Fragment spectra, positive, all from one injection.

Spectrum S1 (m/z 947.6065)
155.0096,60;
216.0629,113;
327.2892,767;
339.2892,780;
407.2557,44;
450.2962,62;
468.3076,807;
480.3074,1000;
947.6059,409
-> Unassigned. Retention 789 s.

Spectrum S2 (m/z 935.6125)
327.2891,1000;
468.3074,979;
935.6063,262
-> Ion formula C44H93N2O14P2+; adduct and structure open. (p = 0.96). Retention 789 s.
Peak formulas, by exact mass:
327.2891: C20H39O3+
935.6063: C44H93N2O14P2+ (precursor)

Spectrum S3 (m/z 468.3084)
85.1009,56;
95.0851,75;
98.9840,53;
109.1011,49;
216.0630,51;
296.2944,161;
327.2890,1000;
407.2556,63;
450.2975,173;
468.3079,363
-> LPE 17:0, C22H46NO7P, [M+H]+; lysophosphatidylethanolamine by its class-specific fragments. The spectrum gives chain length, not branching or attachment site. Co-elutes with S1, which gives this ion as a fragment: possibly formed in the source. Retention 789 s.
Peak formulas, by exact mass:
85.1009: C6H13+
95.0851: C7H11+
98.9840: H4O4P+
109.1011: C8H13+
216.0630: C5H15NO6P+
296.2944: C19H38NO+ loss of C3H9O6P
327.2890: C20H39O3+ loss of C2H8NO4P
407.2556: C20H40O6P+ loss of C2H7NO
450.2975: C22H45NO6P+ loss of H2O
468.3079: C22H47NO7P+ (precursor)

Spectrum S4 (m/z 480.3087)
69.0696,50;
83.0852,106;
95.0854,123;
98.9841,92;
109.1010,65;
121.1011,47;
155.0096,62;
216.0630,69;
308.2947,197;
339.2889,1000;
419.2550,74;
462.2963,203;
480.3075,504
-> [M+H]+ of LPE 18:1, C23H46NO7P (rule-based lipid annotation). Possibly an in-source product of S1. Retention 791 s.
Peak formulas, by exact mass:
69.0696: C5H9+
83.0852: C6H11+
95.0854: C7H11+
98.9841: H4O4P+
109.1010: C8H13+
121.1011: C9H13+
155.0096: C3H8O5P+
216.0630: C5H15NO6P+
308.2947: C20H38NO+ loss of C3H9O6P
339.2889: C21H39O3+ loss of C2H8NO4P
419.2550: C21H40O6P+ loss of C2H7NO
462.2963: C23H45NO6P+ loss of H2O
480.3075: C23H47NO7P+ (precursor)

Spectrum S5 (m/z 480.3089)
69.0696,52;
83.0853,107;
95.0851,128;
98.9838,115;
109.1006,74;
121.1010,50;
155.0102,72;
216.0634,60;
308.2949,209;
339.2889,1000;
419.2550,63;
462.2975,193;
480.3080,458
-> Lipid: LPE 18:1 (C23H46NO7P, [M+H]+). Double-bond position and branching are not determined. Co-elutes with S1, which gives this ion as a fragment: possibly formed in the source. Retention 792 s.
Peak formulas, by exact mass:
69.0696: C5H9+
83.0853: C6H11+
95.0851: C7H11+
98.9838: H4O4P+
109.1006: C8H13+
121.1010: C9H13+
155.0102: C3H8O5P+
216.0634: C5H15NO6P+
308.2949: C20H38NO+ loss of C3H9O6P
339.2889: C21H39O3+ loss of C2H8NO4P
419.2550: C21H40O6P+ loss of C2H7NO
462.2975: C23H45NO6P+ loss of H2O
480.3080: C23H47NO7P+ (precursor)

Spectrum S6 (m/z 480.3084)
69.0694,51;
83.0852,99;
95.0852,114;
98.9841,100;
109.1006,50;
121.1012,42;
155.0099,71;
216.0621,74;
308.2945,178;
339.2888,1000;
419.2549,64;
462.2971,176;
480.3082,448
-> [M+H]+ of LPE 18:1, C23H46NO7P (rule-based lipid annotation). Retention 793 s.
Peak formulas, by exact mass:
69.0694: C5H9+
83.0852: C6H11+
95.0852: C7H11+
98.9841: H4O4P+
109.1006: C8H13+
121.1012: C9H13+
155.0099: C3H8O5P+
216.0621: C5H15NO6P+
308.2945: C20H38NO+ loss of C3H9O6P
339.2888: C21H39O3+ loss of C2H8NO4P
419.2549: C21H40O6P+ loss of C2H7NO
462.2971: C23H45NO6P+ loss of H2O
480.3082: C23H47NO7P+ (precursor)

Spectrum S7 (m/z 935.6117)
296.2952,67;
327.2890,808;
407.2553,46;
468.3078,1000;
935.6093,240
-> Ion formula C44H93N2O14P2+; adduct and structure open. (p = 0.96). Retention 797 s.
Peak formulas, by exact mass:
327.2890: C20H39O3+
935.6093: C44H93N2O14P2+ (precursor)

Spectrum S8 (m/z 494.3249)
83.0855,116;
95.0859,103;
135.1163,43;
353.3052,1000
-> Ion formula C24H49NO7P+; adduct and structure open. (p = 0.94). Retention 797 s.
Peak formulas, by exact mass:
83.0855: C6H11+
95.0859: C7H11+
135.1163: C10H15+
353.3052: C22H41O3+ loss of C2H8NO4P

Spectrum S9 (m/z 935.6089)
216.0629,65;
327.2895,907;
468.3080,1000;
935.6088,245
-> Ion formula C44H93N2O14P2+; adduct and structure open. (p = 0.96). Retention 798 s.
Peak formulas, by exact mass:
216.0629: C5H15NO6P+
327.2895: C20H39O3+
935.6088: C44H93N2O14P2+ (precursor)

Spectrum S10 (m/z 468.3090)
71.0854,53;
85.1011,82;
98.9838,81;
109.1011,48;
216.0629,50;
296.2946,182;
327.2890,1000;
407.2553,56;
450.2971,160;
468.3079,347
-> Fragments are those of a lysophosphatidylethanolamine. Mass fits LPE 17:0, C22H46NO7P, as [M+H]+. The spectrum gives chain length, not branching or attachment site. Retention 802 s.
Peak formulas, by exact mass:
71.0854: C5H11+
85.1011: C6H13+
98.9838: H4O4P+
109.1011: C8H13+
216.0629: C5H15NO6P+
296.2946: C19H38NO+ loss of C3H9O6P
327.2890: C20H39O3+ loss of C2H8NO4P
407.2553: C20H40O6P+ loss of C2H7NO
450.2971: C22H45NO6P+ loss of H2O
468.3079: C22H47NO7P+ (precursor)

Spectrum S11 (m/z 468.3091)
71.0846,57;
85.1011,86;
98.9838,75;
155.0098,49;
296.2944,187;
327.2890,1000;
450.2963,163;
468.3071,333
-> Lipid: LPE 17:0 (C22H46NO7P, [M+H]+). Branching and the place of the chain on the backbone are not determined. Retention 803 s.
Peak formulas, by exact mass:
71.0846: C5H11+
85.1011: C6H13+
98.9838: H4O4P+
155.0098: C3H8O5P+
296.2944: C19H38NO+ loss of C3H9O6P
327.2890: C20H39O3+ loss of C2H8NO4P
450.2963: C22H45NO6P+ loss of H2O
468.3071: C22H47NO7P+ (precursor)

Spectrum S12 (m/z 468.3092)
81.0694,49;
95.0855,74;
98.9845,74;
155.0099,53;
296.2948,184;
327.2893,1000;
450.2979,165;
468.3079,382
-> [M+H]+ of LPE 17:0, C22H46NO7P (rule-based lipid annotation). The spectrum gives chain length, not branching or attachment site. Retention 804 s.
Peak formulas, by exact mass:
81.0694: C6H9+
95.0855: C7H11+
98.9845: H4O4P+
155.0099: C3H8O5P+
296.2948: C19H38NO+ loss of C3H9O6P
327.2893: C20H39O3+ loss of C2H8NO4P
450.2979: C22H45NO6P+ loss of H2O
468.3079: C22H47NO7P+ (precursor)

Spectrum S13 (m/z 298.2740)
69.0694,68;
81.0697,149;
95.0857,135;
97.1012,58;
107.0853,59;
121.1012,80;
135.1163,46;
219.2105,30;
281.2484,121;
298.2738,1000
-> Ion formula C18H36NO2+; adduct and structure open. Class: Organonitrogen compounds. (p = 1.00). Retention 820 s.
Peak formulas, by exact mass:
69.0694: C5H9+
81.0697: C6H9+
95.0857: C7H11+
97.1012: C7H13+
107.0853: C8H11+ loss of C10H25NO2
121.1012: C9H13+ loss of C9H23NO2
135.1163: C10H15+ loss of C8H21NO2
219.2105: C16H27+ loss of C2H9NO2
298.2738: C18H36NO2+ (precursor)

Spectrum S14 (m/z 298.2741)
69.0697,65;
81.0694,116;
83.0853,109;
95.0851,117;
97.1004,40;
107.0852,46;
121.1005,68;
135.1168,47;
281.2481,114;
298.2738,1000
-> Ion formula C18H36NO2+; adduct and structure open. (p = 1.00). Retention 822 s.
Peak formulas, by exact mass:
69.0697: C5H9+
81.0694: C6H9+
83.0853: C6H11+
95.0851: C7H11+
97.1004: C7H13+
107.0852: C8H11+ loss of C10H25NO2
121.1005: C9H13+ loss of C9H23NO2
135.1168: C10H15+ loss of C8H21NO2
298.2738: C18H36NO2+ (precursor)

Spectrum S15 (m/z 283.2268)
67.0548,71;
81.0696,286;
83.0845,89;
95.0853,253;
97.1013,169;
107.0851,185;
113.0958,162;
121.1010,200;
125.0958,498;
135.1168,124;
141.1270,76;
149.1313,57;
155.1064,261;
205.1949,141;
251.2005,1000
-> Ion formula C17H31O3+; adduct and structure open. (p = 1.00). Retention 863 s.
Peak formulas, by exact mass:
67.0548: C5H7+
81.0696: C6H9+
83.0845: C6H11+
95.0853: C7H11+ loss of C10H20O3
97.1013: C7H13+ loss of C10H18O3
107.0851: C8H11+ loss of C9H20O3
113.0958: C7H13O+ loss of C10H18O2
121.1010: C9H13+ loss of C8H18O3
125.0958: C8H13O+ loss of C9H18O2
135.1168: C10H15+ loss of C7H16O3
141.1270: C9H17O+ loss of C8H14O2
149.1313: C11H17+ loss of C6H14O3
155.1064: C9H15O2+ loss of C8H16O
205.1949: C15H25+ loss of C2H6O3
251.2005: C16H27O2+ loss of CH4O

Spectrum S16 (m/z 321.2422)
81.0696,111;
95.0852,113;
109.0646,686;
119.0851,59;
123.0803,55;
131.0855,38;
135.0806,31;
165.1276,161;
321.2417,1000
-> Ion formula C20H33O3+; adduct and structure open. (p = 1.00). Retention 870 s.
Peak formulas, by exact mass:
81.0696: C6H9+
95.0852: C7H11+
109.0646: C7H9O+
119.0851: C9H11+
123.0803: C8H11O+ loss of C12H22O2
131.0855: C10H11+ loss of C10H22O3
135.0806: C9H11O+ loss of C11H22O2
165.1276: C11H17O+ loss of C9H16O2
321.2417: C20H33O3+ (precursor)

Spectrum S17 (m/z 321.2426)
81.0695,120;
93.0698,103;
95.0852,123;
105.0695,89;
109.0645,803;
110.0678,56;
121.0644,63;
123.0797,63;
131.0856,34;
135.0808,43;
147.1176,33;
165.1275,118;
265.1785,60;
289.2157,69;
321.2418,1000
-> Ion formula C20H33O3+; adduct and structure open. (p = 1.00). Retention 872 s.
Peak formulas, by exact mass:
81.0695: C6H9+
93.0698: C7H9+
95.0852: C7H11+
105.0695: C8H9+
109.0645: C7H9O+
121.0644: C8H9O+
123.0797: C8H11O+ loss of C12H22O2
131.0856: C10H11+ loss of C10H22O3
135.0808: C9H11O+ loss of C11H22O2
165.1275: C11H17O+ loss of C9H16O2
265.1785: C16H25O3+ loss of C4H8
289.2157: C19H29O2+ loss of CH4O
321.2418: C20H33O3+ (precursor)

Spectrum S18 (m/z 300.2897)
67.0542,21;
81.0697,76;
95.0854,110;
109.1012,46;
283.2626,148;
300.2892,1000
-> Ion formula C18H38NO2+; adduct and structure open. (p = 1.00). Retention 877 s.
Peak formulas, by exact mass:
67.0542: C5H7+
81.0697: C6H9+
95.0854: C7H11+
109.1012: C8H13+ loss of C10H25NO2
283.2626: C18H35O2+ loss of NH3
300.2892: C18H38NO2+ (precursor)

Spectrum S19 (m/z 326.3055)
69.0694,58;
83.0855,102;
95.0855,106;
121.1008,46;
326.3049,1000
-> Ion formula C20H40NO2+; adduct and structure open. (p = 1.00). Retention 898 s.
Peak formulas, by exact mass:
69.0694: C5H9+
83.0855: C6H11+
95.0855: C7H11+
121.1008: C9H13+
326.3049: C20H40NO2+ (precursor)

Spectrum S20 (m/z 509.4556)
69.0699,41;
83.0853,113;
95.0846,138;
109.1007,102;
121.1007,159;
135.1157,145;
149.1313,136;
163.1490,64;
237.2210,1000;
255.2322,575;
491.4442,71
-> Ion formula C32H61O4+; adduct and structure open. (p = 0.99). Retention 932 s.
Peak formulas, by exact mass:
69.0699: C5H9+
83.0853: C6H11+
95.0846: C7H11+
109.1007: C8H13+
121.1007: C9H13+
135.1157: C10H15+
149.1313: C11H17+
237.2210: C16H29O+
491.4442: C32H59O3+ loss of H2O

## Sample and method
Organism or sample type: Vibrio
Acquired on: impact II
This injection: extract: Lyophilized; medium: agar; strain: Of-T6-21
Data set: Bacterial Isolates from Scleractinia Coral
